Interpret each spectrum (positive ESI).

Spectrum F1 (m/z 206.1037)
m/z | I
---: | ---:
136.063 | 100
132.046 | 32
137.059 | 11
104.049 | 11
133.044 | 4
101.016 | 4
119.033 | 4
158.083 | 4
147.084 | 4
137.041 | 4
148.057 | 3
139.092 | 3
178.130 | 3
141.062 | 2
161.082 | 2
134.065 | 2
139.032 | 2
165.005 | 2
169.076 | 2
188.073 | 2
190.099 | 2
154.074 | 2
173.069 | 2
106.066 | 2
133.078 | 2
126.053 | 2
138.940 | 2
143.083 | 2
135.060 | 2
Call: Fragment formulas: 136.063 C5H6N5+, 104.049 C7H6N+. C9H12N5O+; most likely C9H11N5O as [M+H]+. No structure assigned. Observed at 0.5 min.

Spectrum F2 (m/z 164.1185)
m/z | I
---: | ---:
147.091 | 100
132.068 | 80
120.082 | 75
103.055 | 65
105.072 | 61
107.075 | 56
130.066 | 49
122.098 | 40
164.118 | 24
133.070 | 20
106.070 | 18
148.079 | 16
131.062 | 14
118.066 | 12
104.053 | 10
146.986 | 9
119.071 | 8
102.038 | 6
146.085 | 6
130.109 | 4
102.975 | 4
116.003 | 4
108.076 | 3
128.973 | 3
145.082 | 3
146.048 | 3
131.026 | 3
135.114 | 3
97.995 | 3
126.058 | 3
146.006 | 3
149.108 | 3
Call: Assigned ions: 147.091 C9H11N2+, 120.082 C8H10N+, 103.055 C8H7+. C9H14N3+; most likely C9H13N3 as [M+H]+. No structure assigned. Observed at 1.8 min.

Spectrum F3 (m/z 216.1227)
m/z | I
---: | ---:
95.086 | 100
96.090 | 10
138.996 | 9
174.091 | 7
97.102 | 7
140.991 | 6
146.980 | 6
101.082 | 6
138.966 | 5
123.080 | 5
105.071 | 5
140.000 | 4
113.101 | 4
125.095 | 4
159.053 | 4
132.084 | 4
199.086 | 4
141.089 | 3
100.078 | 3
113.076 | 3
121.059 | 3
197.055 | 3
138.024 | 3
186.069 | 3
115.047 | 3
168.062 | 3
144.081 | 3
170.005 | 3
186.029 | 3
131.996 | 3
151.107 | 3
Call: Fragment formulas: 123.080 C8H11O+, 97.102 C7H13+, 95.086 C7H11+. Ion formula C10H18NO4+; adduct and structure open. Observed at 1.9 min.

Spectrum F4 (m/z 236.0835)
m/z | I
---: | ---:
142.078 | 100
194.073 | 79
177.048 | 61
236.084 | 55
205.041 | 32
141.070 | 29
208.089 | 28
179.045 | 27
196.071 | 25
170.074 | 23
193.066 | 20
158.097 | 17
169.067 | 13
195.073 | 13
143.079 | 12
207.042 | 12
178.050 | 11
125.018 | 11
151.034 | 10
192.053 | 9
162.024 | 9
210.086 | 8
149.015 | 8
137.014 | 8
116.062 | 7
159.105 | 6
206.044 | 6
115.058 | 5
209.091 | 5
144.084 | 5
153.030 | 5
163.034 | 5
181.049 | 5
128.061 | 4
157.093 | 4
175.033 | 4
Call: Main product ions: 194.073 C11H13ClN+, 177.048 C11H10Cl+. Ion formula C13H15ClNO+; adduct and structure open. Observed at 1.9 min.

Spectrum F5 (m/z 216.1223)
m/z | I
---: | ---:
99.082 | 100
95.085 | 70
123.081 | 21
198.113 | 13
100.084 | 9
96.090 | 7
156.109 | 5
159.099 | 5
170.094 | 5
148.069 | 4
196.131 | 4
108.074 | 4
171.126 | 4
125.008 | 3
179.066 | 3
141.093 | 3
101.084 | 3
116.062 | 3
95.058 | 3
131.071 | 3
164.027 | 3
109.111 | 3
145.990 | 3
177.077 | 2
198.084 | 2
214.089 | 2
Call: Peaks explained: 198.113 C10H16NO3+, 123.081 C8H11O+, 99.082 C6H11O+, 95.085 C7H11+. C10H18NO4+; most likely C10H17NO4 as [M+H]+. No structure assigned. Observed at 2.7 min.

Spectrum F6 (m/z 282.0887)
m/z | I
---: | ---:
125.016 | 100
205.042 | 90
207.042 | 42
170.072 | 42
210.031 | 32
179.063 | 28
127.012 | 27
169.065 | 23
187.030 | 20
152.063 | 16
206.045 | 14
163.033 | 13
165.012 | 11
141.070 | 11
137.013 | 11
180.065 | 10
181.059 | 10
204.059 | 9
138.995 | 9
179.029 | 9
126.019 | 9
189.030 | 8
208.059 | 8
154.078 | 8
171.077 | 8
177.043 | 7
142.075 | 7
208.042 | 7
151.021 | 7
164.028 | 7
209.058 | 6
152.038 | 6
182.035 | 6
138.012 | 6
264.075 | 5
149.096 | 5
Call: Assigned ions: 205.042 C12H10ClO+, 125.016 C7H6Cl+. C14H17ClNO3+; most likely C14H16ClNO3 as [M+H]+. No structure assigned. Observed at 2.9 min.

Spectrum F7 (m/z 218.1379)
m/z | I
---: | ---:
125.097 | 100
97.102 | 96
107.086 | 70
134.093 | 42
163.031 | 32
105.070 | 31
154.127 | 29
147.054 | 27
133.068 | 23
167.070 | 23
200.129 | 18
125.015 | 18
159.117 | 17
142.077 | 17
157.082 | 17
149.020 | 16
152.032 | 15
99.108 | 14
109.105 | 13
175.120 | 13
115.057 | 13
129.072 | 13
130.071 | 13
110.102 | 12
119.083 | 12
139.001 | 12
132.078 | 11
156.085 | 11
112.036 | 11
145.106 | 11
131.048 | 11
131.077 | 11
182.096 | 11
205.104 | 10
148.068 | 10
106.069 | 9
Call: Peaks explained: 125.097 C8H13O+, 107.086 C8H11+, 105.070 C8H9+, 97.102 C7H13+. Ion formula C10H20NO4+; adduct and structure open. Observed at 3.2 min.

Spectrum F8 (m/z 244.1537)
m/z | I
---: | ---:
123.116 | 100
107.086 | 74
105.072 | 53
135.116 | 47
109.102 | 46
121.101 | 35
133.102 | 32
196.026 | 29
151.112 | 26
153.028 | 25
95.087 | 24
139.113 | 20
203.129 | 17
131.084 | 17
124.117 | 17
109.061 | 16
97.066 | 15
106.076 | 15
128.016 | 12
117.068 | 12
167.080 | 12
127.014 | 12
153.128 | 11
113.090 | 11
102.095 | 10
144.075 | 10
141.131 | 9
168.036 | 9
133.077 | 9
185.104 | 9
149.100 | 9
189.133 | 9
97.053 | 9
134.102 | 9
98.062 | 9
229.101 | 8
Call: Ion formula C12H22NO4+; adduct and structure open. Observed at 3.3 min.

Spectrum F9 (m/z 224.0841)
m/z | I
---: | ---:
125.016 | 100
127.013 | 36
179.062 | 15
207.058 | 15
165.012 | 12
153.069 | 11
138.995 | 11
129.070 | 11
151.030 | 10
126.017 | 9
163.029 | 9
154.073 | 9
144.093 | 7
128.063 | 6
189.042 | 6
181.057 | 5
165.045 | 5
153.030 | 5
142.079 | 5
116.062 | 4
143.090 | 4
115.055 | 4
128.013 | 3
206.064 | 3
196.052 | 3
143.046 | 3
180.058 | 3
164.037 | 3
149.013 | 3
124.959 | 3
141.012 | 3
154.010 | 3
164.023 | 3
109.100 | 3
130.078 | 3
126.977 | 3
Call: Ion formula C12H15ClNO+; adduct and structure open. Class: Benzene and substituted derivatives. Observed at 3.8 min.

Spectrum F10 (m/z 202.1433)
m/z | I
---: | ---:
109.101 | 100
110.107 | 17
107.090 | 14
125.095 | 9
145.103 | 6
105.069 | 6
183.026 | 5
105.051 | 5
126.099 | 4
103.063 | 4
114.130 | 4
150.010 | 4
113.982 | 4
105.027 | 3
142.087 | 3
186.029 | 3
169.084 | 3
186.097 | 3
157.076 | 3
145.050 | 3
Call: Ion formula C10H20NO3+; adduct and structure open. Observed at 3.9 min.

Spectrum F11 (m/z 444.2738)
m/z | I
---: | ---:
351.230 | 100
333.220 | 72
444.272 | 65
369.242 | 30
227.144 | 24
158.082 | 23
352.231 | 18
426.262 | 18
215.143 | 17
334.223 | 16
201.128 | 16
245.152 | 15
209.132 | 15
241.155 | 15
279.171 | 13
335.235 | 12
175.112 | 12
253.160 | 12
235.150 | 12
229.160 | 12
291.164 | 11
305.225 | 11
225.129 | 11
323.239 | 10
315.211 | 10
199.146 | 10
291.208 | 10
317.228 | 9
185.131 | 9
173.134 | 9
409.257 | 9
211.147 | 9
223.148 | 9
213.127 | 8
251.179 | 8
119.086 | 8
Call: Main product ions: 369.242 C24H33O3+, 351.230 C24H31O2+, 333.220 C24H29O+. Ion formula C26H38NO5+; adduct and structure open. Observed at 4.3 min.

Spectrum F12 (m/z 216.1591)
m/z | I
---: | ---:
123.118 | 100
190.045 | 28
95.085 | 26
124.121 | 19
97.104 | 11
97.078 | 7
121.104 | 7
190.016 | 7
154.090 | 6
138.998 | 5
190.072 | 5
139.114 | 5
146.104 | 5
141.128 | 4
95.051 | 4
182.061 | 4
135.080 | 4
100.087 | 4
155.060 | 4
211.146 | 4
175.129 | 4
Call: Fragments: 141.128 C9H17O+, 139.114 C9H15O+, 135.080 C9H11O+, 123.118 C9H15+, 95.085 C7H11+. Ion formula C11H22NO3+; adduct and structure open. Observed at 4.4 min.

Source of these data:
Source given for the study: animalia
Instrument: maXis
Preparation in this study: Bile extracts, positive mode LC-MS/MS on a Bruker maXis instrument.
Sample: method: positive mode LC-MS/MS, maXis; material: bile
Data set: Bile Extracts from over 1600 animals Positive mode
